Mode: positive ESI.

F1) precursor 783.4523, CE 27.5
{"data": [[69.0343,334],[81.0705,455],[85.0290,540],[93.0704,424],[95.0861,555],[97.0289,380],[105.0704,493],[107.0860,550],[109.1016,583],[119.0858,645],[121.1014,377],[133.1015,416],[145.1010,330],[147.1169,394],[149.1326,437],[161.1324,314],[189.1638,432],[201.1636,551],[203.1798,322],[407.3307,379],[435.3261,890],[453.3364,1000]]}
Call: Ion C41H67O14+, likely [M+H]+ of C41H66O14; structure open. Likely class: Prenol lipids. (p = 0.97).
Fragment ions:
  m/z 453.3364 C30H45O3+
  m/z 435.3261 C30H43O2+
  m/z 407.3307 C29H43O+
  m/z 203.1798 C15H23+
  m/z 201.1636 C15H21+
  m/z 189.1638 C14H21+
  m/z 161.1324 C12H17+
  m/z 149.1326 C11H17+
  m/z 147.1169 C11H15+
  m/z 145.1010 C11H13+
  m/z 133.1015 C10H13+
  m/z 121.1014 C9H13+
  m/z 119.0858 C9H11+
  m/z 109.1016 C8H13+
  m/z 107.0860 C8H11+
  m/z 105.0704 C8H9+
  m/z 97.0289 C5H5O2+
  m/z 95.0861 C7H11+
  m/z 93.0704 C7H9+
  m/z 85.0290 C4H5O2+
  m/z 81.0705 C6H9+
  m/z 69.0343 C4H5O+

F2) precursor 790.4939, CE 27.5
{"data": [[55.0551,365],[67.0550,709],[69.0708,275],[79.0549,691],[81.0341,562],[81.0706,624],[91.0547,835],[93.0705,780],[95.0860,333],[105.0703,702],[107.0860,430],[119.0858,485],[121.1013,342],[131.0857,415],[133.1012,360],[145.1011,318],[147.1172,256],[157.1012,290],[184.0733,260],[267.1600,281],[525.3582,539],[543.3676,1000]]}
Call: Ion C40H72NO14+; neutral C40H68O14, RDBE 7; structure open.
Fragment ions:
  m/z 267.1600 C15H23O4+
  m/z 184.0733 C9H12O4+•
  m/z 157.1012 C12H13+
  m/z 147.1172 C11H15+
  m/z 145.1011 C11H13+
  m/z 133.1012 C10H13+
  m/z 131.0857 C10H11+
  m/z 121.1013 C9H13+
  m/z 119.0858 C9H11+
  m/z 107.0860 C8H11+
  m/z 105.0703 C8H9+
  m/z 95.0860 C7H11+
  m/z 93.0705 C7H9+
  m/z 91.0547 C7H7+
  m/z 81.0706 C6H9+
  m/z 81.0341 C5H5O+
  m/z 79.0549 C6H7+
  m/z 69.0708 C5H9+
  m/z 67.0550 C5H7+
  m/z 55.0551 C4H7+

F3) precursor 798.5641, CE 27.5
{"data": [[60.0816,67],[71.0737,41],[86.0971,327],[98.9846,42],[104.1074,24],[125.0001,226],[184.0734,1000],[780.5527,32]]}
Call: Lipid PC 36:4;O (C44H80NO9P, [M+H]+); chains and positions are not fixed. (p = 0.95).
Fragment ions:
  m/z 184.0734 C5H15NO4P+
  m/z 125.0001 C2H6O4P+
  m/z 98.9846 H4O4P+
  m/z 86.0971 C5H12N+
  m/z 60.0816 C3H10N+

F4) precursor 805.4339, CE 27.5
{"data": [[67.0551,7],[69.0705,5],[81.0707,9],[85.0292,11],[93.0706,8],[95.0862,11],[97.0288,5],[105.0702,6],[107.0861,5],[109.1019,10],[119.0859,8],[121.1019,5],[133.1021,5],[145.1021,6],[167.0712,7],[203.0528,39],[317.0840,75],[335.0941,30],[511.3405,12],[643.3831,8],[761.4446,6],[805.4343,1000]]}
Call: Ion C41H66NaO14+, likely [M+Na]+ of C41H66O14; structure open. (p = 0.98).
Fragment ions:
  m/z 805.4343 precursor
  m/z 761.4446 C40H66NaO12+ loss of CO2
  m/z 643.3831 C35H56NaO9+ loss of C6H10O5
  m/z 511.3405 C30H48NaO5+
  m/z 317.0840 C11H18NaO9+
  m/z 203.0528 C6H12NaO6+
  m/z 167.0712 C9H11O3+
  m/z 145.1021 C11H13+
  m/z 133.1021 C10H13+
  m/z 121.1019 C9H13+
  m/z 119.0859 C9H11+
  m/z 109.1019 C8H13+
  m/z 107.0861 C8H11+
  m/z 105.0702 C8H9+
  m/z 97.0288 C5H5O2+
  m/z 95.0862 C7H11+
  m/z 93.0706 C7H9+
  m/z 85.0292 C4H5O2+
  m/z 81.0707 C6H9+
  m/z 69.0705 C5H9+
  m/z 67.0551 C5H7+

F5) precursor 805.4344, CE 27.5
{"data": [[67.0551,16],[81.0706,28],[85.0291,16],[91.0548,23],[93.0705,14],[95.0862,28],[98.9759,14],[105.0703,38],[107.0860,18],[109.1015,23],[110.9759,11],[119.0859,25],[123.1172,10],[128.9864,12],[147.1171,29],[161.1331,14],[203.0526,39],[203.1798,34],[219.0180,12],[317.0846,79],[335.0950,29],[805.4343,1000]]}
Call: Ion C41H66NaO14+, likely [M+Na]+ of C41H66O14; structure open. (p = 0.94).
Fragment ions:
  m/z 805.4343 precursor
  m/z 335.0950 C11H20NaO10+
  m/z 317.0846 C11H18NaO9+
  m/z 203.1798 C15H23+
  m/z 203.0526 C6H12NaO6+
  m/z 161.1331 C12H17+
  m/z 147.1171 C11H15+
  m/z 123.1172 C9H15+
  m/z 119.0859 C9H11+
  m/z 109.1015 C8H13+
  m/z 107.0860 C8H11+
  m/z 105.0703 C8H9+
  m/z 95.0862 C7H11+
  m/z 93.0705 C7H9+
  m/z 91.0548 C7H7+
  m/z 85.0291 C4H5O2+
  m/z 81.0706 C6H9+
  m/z 67.0551 C5H7+

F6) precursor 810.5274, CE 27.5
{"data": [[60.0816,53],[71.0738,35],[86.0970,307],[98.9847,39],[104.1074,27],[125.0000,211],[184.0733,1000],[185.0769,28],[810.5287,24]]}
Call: Ion formula C44H77NO10P+; adduct and structure open. (p = 0.99).
Structure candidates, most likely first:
  0.09 CCCCCC=CCC1C=CC(=O)C1=CC1OC1CCCC(=O)OC(COC(=O)CCCCCCCCCCCCCCC)COP(=O)(O)OCC[N+](C)(C)C as [M]+
  0.05 CCC=CCC=CC=CC(O)CCCCCCCC(=O)OCC(COP(=O)(O)OCC[N+](C)(C)C)OC(=O)CCCCCCCCc1oc(CCC)c(C)c1C as [M+H]+
  0.04 CCC=CCC=CC=CC(O)CCCCCCCC(=O)OC(COC(=O)CCCCCCCCc1oc(CCC)c(C)c1C)COP(=O)(O)OCC[N+](C)(C)C as [M+H]+
  0.03 CCC=CCC(O)C=CC=CCCCCCCCC(=O)OCC(COP(=O)(O)OCC[N+](C)(C)C)OC(=O)CCCCCCCCc1oc(CCC)c(C)c1C as [M+H]+
  0.79 none of these
Fragment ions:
  m/z 810.5287 precursor
  m/z 184.0733 C5H15NO4P+
  m/z 125.0000 C2H6O4P+
  m/z 86.0970 C5H12N+
  m/z 60.0816 C3H10N+

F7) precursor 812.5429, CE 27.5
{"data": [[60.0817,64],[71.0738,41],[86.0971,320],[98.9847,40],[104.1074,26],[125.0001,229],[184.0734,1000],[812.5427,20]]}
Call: Ion formula C44H79NO10P+; adduct and structure open. (p = 0.97).
Fragment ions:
  m/z 812.5427 precursor
  m/z 184.0734 C5H15NO4P+
  m/z 125.0001 C2H6O4P+
  m/z 98.9847 H4O4P+
  m/z 86.0971 C5H12N+
  m/z 60.0817 C3H10N+

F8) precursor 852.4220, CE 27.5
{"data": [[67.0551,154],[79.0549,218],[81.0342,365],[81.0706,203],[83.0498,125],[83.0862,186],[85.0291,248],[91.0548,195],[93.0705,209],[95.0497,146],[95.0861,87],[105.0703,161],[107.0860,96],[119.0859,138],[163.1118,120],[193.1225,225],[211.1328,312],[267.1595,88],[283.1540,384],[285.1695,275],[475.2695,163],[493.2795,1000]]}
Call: Ion C39H66NO19+, likely [M+NH4]+ of C39H62O19; structure open. (p = 0.94).
Fragment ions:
  m/z 493.2795 C27H41O8+
  m/z 475.2695 C27H39O7+
  m/z 285.1695 C15H25O5+
  m/z 283.1540 C15H23O5+
  m/z 267.1595 C15H23O4+
  m/z 211.1328 C12H19O3+
  m/z 193.1225 C12H17O2+
  m/z 163.1118 C11H15O+
  m/z 119.0859 C9H11+
  m/z 107.0860 C8H11+
  m/z 105.0703 C8H9+
  m/z 95.0861 C7H11+
  m/z 95.0497 C6H7O+
  m/z 93.0705 C7H9+
  m/z 91.0548 C7H7+
  m/z 85.0291 C4H5O2+
  m/z 83.0862 C6H11+
  m/z 83.0498 C5H7O+
  m/z 81.0706 C6H9+
  m/z 81.0342 C5H5O+
  m/z 79.0549 C6H7+
  m/z 67.0551 C5H7+

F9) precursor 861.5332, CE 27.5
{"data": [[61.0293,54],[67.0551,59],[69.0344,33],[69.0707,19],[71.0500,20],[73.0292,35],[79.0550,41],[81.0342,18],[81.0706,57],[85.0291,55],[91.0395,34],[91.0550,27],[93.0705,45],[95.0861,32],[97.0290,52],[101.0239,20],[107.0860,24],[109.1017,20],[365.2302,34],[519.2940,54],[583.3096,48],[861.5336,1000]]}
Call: Ion C46H78NaO13+, likely [M+Na]+ of C46H78O13; structure open. (p = 0.93).
Fragment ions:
  m/z 861.5336 precursor
  m/z 583.3096 C28H48NaO11+
  m/z 519.2940 C27H44NaO8+
  m/z 365.2302 C19H34NaO5+
  m/z 109.1017 C8H13+
  m/z 107.0860 C8H11+
  m/z 101.0239 C4H5O3+
  m/z 97.0290 C5H5O2+
  m/z 95.0861 C7H11+
  m/z 93.0705 C7H9+
  m/z 91.0550 C7H7+
  m/z 91.0395 C3H7O3+
  m/z 85.0291 C4H5O2+
  m/z 81.0706 C6H9+
  m/z 81.0342 C5H5O+
  m/z 79.0550 C6H7+
  m/z 73.0292 C3H5O2+
  m/z 71.0500 C4H7O+
  m/z 69.0707 C5H9+
  m/z 69.0344 C4H5O+
  m/z 67.0551 C5H7+
  m/z 61.0293 C2H5O2+

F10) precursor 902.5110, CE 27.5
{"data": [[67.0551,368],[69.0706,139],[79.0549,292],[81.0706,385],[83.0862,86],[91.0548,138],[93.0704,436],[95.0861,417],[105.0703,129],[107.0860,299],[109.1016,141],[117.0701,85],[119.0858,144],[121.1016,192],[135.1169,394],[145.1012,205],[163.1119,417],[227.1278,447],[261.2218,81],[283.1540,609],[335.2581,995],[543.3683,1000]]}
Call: Ion C45H76NO17+, likely [M+NH4]+ of C45H72O17; structure open. (p = 0.94).
Fragment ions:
  m/z 543.3683 C33H51O6+
  m/z 335.2581 C21H35O3+
  m/z 283.1540 C15H23O5+
  m/z 261.2218 C18H29O+
  m/z 227.1278 C12H19O4+
  m/z 163.1119 C11H15O+
  m/z 145.1012 C11H13+
  m/z 135.1169 C10H15+
  m/z 121.1016 C9H13+
  m/z 119.0858 C9H11+
  m/z 117.0701 C9H9+
  m/z 109.1016 C8H13+
  m/z 107.0860 C8H11+
  m/z 105.0703 C8H9+
  m/z 95.0861 C7H11+
  m/z 93.0704 C7H9+
  m/z 91.0548 C7H7+
  m/z 83.0862 C6H11+
  m/z 81.0706 C6H9+
  m/z 79.0549 C6H7+
  m/z 69.0706 C5H9+
  m/z 67.0551 C5H7+

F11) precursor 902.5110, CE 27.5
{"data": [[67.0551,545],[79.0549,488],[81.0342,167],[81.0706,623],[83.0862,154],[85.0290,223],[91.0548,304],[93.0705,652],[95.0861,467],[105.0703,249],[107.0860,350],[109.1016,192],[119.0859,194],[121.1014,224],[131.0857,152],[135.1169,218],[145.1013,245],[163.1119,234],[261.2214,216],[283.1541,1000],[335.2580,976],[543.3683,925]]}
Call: Ion C45H76NO17+, likely [M+NH4]+ of C45H72O17; structure open. (p = 0.94).
Fragment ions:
  m/z 543.3683 C33H51O6+
  m/z 335.2580 C21H35O3+
  m/z 283.1541 C15H23O5+
  m/z 261.2214 C18H29O+
  m/z 163.1119 C11H15O+
  m/z 145.1013 C11H13+
  m/z 135.1169 C10H15+
  m/z 131.0857 C10H11+
  m/z 121.1014 C9H13+
  m/z 119.0859 C9H11+
  m/z 109.1016 C8H13+
  m/z 107.0860 C8H11+
  m/z 105.0703 C8H9+
  m/z 95.0861 C7H11+
  m/z 93.0705 C7H9+
  m/z 91.0548 C7H7+
  m/z 85.0290 C4H5O2+
  m/z 83.0862 C6H11+
  m/z 81.0706 C6H9+
  m/z 81.0342 C5H5O+
  m/z 79.0549 C6H7+
  m/z 67.0551 C5H7+

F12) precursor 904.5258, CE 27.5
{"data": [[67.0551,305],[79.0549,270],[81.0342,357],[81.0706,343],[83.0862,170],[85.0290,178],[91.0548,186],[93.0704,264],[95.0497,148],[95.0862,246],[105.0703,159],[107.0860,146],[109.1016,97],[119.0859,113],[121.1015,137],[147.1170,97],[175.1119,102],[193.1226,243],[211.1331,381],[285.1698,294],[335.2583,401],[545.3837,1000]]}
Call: Ion C45H78NO17+, likely [M+NH4]+ of C45H74O17; structure open. (p = 0.97).
Fragment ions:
  m/z 545.3837 C33H53O6+
  m/z 335.2583 C21H35O3+
  m/z 285.1698 C15H25O5+
  m/z 211.1331 C12H19O3+
  m/z 193.1226 C12H17O2+
  m/z 175.1119 C12H15O+
  m/z 147.1170 C11H15+
  m/z 121.1015 C9H13+
  m/z 119.0859 C9H11+
  m/z 109.1016 C8H13+
  m/z 107.0860 C8H11+
  m/z 105.0703 C8H9+
  m/z 95.0862 C7H11+
  m/z 95.0497 C6H7O+
  m/z 93.0704 C7H9+
  m/z 91.0548 C7H7+
  m/z 85.0290 C4H5O2+
  m/z 83.0862 C6H11+
  m/z 81.0706 C6H9+
  m/z 81.0342 C5H5O+
  m/z 79.0549 C6H7+
  m/z 67.0551 C5H7+

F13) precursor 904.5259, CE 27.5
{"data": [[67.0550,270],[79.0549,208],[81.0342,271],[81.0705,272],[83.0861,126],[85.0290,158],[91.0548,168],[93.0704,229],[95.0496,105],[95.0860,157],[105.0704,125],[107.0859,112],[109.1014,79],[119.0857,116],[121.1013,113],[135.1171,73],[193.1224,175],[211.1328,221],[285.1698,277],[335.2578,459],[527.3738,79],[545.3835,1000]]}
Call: Ion C45H78NO17+, likely [M+NH4]+ of C45H74O17; structure open. (p = 0.97).
Fragment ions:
  m/z 545.3835 C33H53O6+
  m/z 527.3738 C33H51O5+
  m/z 335.2578 C21H35O3+
  m/z 285.1698 C15H25O5+
  m/z 211.1328 C12H19O3+
  m/z 193.1224 C12H17O2+
  m/z 135.1171 C10H15+
  m/z 121.1013 C9H13+
  m/z 119.0857 C9H11+
  m/z 109.1014 C8H13+
  m/z 107.0859 C8H11+
  m/z 105.0704 C8H9+
  m/z 95.0860 C7H11+
  m/z 95.0496 C6H7O+
  m/z 93.0704 C7H9+
  m/z 91.0548 C7H7+
  m/z 85.0290 C4H5O2+
  m/z 83.0861 C6H11+
  m/z 81.0705 C6H9+
  m/z 81.0342 C5H5O+
  m/z 79.0549 C6H7+
  m/z 67.0550 C5H7+

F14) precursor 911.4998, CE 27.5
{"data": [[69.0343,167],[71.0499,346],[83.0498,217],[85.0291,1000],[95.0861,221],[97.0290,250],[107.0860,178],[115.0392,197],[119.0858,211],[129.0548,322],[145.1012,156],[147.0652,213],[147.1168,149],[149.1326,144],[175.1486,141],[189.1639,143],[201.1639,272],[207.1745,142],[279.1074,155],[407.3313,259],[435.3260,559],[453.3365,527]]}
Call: Ion formula C47H75O17+; adduct and structure open. (p = 0.95).
Fragment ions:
  m/z 453.3365 C30H45O3+
  m/z 435.3260 C30H43O2+
  m/z 407.3313 C29H43O+
  m/z 279.1074 C11H19O8+
  m/z 207.1745 C14H23O+
  m/z 201.1639 C15H21+
  m/z 189.1639 C14H21+
  m/z 175.1486 C13H19+
  m/z 149.1326 C11H17+
  m/z 147.1168 C11H15+
  m/z 147.0652 C6H11O4+
  m/z 145.1012 C11H13+
  m/z 129.0548 C6H9O3+
  m/z 119.0858 C9H11+
  m/z 115.0392 C5H7O3+
  m/z 107.0860 C8H11+
  m/z 97.0290 C5H5O2+
  m/z 95.0861 C7H11+
  m/z 85.0291 C4H5O2+
  m/z 83.0498 C5H7O+
  m/z 71.0499 C4H7O+
  m/z 69.0343 C4H5O+

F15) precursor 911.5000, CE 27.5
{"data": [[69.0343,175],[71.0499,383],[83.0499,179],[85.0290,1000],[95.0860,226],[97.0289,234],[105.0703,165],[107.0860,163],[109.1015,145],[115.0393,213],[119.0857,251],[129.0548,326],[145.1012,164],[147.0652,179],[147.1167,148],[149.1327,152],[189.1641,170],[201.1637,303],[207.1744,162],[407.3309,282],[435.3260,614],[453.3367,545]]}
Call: Ion formula C47H75O17+; adduct and structure open. (p = 0.95).
Fragment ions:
  m/z 453.3367 C30H45O3+
  m/z 435.3260 C30H43O2+
  m/z 407.3309 C29H43O+
  m/z 207.1744 C14H23O+
  m/z 201.1637 C15H21+
  m/z 189.1641 C14H21+
  m/z 149.1327 C11H17+
  m/z 147.1167 C11H15+
  m/z 147.0652 C6H11O4+
  m/z 145.1012 C11H13+
  m/z 129.0548 C6H9O3+
  m/z 119.0857 C9H11+
  m/z 115.0393 C5H7O3+
  m/z 109.1015 C8H13+
  m/z 107.0860 C8H11+
  m/z 105.0703 C8H9+
  m/z 97.0289 C5H5O2+
  m/z 95.0860 C7H11+
  m/z 85.0290 C4H5O2+
  m/z 83.0499 C5H7O+
  m/z 71.0499 C4H7O+
  m/z 69.0343 C4H5O+

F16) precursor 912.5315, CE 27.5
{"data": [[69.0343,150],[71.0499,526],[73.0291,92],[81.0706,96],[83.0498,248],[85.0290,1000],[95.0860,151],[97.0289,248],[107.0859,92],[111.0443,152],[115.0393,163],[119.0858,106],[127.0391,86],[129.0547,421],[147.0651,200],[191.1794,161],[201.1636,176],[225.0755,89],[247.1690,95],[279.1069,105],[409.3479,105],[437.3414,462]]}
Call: Ion C47H78NO16+, likely [M+NH4]+ of C47H74O16; structure open. (p = 0.95).
Structure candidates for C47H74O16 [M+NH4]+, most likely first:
  0.11 CC1OC(OC2C(OC3C(OC4CCC5(C)C(CCC6(C)C5CC=C5C7CC(C)(C)CC(=O)C7(C)CCC56C)C4(C)C)OC(C(=O)O)C(O)C3O)OCC(O)C2O)C(O)C(O)C1O
  0.10 CC1OC(OC2C(O)C(C(=O)O)OC(OC3CCC4(C)C(CCC5(C)C4C=CC4=C6CC(C)(C)CC(O)C6(C)CCC45C)C3(C)C)C2OC2OCC(O)C(O)C2O)C(O)C(O)C1O
  0.79 none of these
Fragment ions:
  m/z 437.3414 C30H45O2+
  m/z 409.3479 C29H45O+
  m/z 247.1690 C16H23O2+
  m/z 225.0755 C11H13O5+
  m/z 201.1636 C15H21+
  m/z 191.1794 C14H23+
  m/z 147.0651 C6H11O4+
  m/z 129.0547 C6H9O3+
  m/z 127.0391 C6H7O3+
  m/z 119.0858 C9H11+
  m/z 115.0393 C5H7O3+
  m/z 111.0443 C6H7O2+
  m/z 107.0859 C8H11+
  m/z 97.0289 C5H5O2+
  m/z 95.0860 C7H11+
  m/z 85.0290 C4H5O2+
  m/z 83.0498 C5H7O+
  m/z 81.0706 C6H9+
  m/z 73.0291 C3H5O2+
  m/z 71.0499 C4H7O+
  m/z 69.0343 C4H5O+

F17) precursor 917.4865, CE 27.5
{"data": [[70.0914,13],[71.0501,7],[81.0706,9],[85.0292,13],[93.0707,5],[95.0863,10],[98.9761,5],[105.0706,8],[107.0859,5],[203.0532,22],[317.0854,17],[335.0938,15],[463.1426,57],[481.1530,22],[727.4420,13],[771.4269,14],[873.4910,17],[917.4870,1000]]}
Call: Ion C47H74NaO16+, likely [M+Na]+ of C47H74O16; structure open. Likely class: Prenol lipids. (p = 0.99).
Structure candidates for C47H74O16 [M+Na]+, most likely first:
  0.09 CC1OC(OC2C(OC3CCC4(C)C(CCC5(C)C4CC=C4C6CC(C)(C)CCC6(C(=O)O)C=CC45C)C3(C)C)OCC(O)C2OC2OC(CO)C(O)C(O)C2O)C(O)C(O)C1O (in silico)
  0.05 C=C1CCC2(C(=O)O)CCC3(C)C(=CCC4C5(C)CCC(OC6OCC(O)C(OC7OC(CO)C(O)C(O)C7O)C6OC6OC(C)C(O)C(O)C6O)C(C)(C)C5CCC43C)C2C1C (in silico)
  0.86 none of these
Fragment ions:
  m/z 917.4870 precursor
  m/z 481.1530 C17H30NaO14+
  m/z 463.1426 C17H28NaO13+
  m/z 317.0854 C11H18NaO9+
  m/z 203.0532 C6H12NaO6+
  m/z 107.0859 C8H11+
  m/z 105.0706 C8H9+
  m/z 95.0863 C7H11+
  m/z 93.0707 C7H9+
  m/z 85.0292 C4H5O2+
  m/z 81.0706 C6H9+
  m/z 71.0501 C4H7O+

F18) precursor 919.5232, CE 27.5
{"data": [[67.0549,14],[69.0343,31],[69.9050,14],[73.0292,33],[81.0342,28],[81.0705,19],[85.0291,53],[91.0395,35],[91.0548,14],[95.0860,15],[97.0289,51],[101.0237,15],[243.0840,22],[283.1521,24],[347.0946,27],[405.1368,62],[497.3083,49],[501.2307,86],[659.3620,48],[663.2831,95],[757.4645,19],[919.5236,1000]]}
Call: Ion C44H80NaO18+, likely [M+Na]+ of C44H80O18; structure open. (p = 0.93).
Fragment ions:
  m/z 919.5236 precursor
  m/z 663.2831 C28H48NaO16+
  m/z 659.3620 C31H56NaO13+
  m/z 501.2307 C22H38NaO11+
  m/z 497.3083 C25H46NaO8+
  m/z 405.1368 C15H26NaO11+
  m/z 347.0946 C12H20NaO10+
  m/z 283.1521 C13H24NaO5+
  m/z 243.0840 C9H16NaO6+
  m/z 101.0237 C4H5O3+
  m/z 97.0289 C5H5O2+
  m/z 95.0860 C7H11+
  m/z 91.0548 C7H7+
  m/z 91.0395 C3H7O3+
  m/z 85.0291 C4H5O2+
  m/z 81.0705 C6H9+
  m/z 81.0342 C5H5O+
  m/z 73.0292 C3H5O2+
  m/z 69.0343 C4H5O+
  m/z 67.0549 C5H7+

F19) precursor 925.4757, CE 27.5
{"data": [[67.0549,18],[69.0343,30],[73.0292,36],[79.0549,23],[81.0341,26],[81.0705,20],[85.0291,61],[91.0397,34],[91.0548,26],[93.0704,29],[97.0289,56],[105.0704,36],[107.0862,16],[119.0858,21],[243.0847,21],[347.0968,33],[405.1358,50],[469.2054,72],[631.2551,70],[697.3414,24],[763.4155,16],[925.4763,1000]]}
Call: Ion C45H74NaO18+, likely [M+Na]+ of C45H74O18; structure open. (p = 0.94).
Fragment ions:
  m/z 925.4763 precursor
  m/z 697.3414 C33H54NaO14+
  m/z 469.2054 C21H34NaO10+
  m/z 243.0847 C9H16NaO6+
  m/z 119.0858 C9H11+
  m/z 107.0862 C8H11+
  m/z 105.0704 C8H9+
  m/z 97.0289 C5H5O2+
  m/z 93.0704 C7H9+
  m/z 91.0548 C7H7+
  m/z 91.0397 C3H7O3+
  m/z 85.0291 C4H5O2+
  m/z 81.0705 C6H9+
  m/z 81.0341 C5H5O+
  m/z 79.0549 C6H7+
  m/z 73.0292 C3H5O2+
  m/z 69.0343 C4H5O+
  m/z 67.0549 C5H7+

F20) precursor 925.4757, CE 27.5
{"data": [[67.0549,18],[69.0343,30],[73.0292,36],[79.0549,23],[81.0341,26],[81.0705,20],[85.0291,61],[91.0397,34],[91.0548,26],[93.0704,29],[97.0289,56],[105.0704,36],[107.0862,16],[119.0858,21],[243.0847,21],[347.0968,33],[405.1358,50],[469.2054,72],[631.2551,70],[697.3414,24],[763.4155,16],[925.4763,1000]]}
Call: Ion C45H74NaO18+, likely [M+Na]+ of C45H74O18; structure open. (p = 0.94).
Fragment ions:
  m/z 925.4763 precursor
  m/z 697.3414 C33H54NaO14+
  m/z 469.2054 C21H34NaO10+
  m/z 243.0847 C9H16NaO6+
  m/z 119.0858 C9H11+
  m/z 107.0862 C8H11+
  m/z 105.0704 C8H9+
  m/z 97.0289 C5H5O2+
  m/z 93.0704 C7H9+
  m/z 91.0548 C7H7+
  m/z 91.0397 C3H7O3+
  m/z 85.0291 C4H5O2+
  m/z 81.0705 C6H9+
  m/z 81.0341 C5H5O+
  m/z 79.0549 C6H7+
  m/z 73.0292 C3H5O2+
  m/z 69.0343 C4H5O+
  m/z 67.0549 C5H7+

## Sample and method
Species named by the depositors: Ilex latifolia
MS platform: Q Exactive
Project: Reference metabolome of Ilex latifolia, several tissues, redundant spectra removed
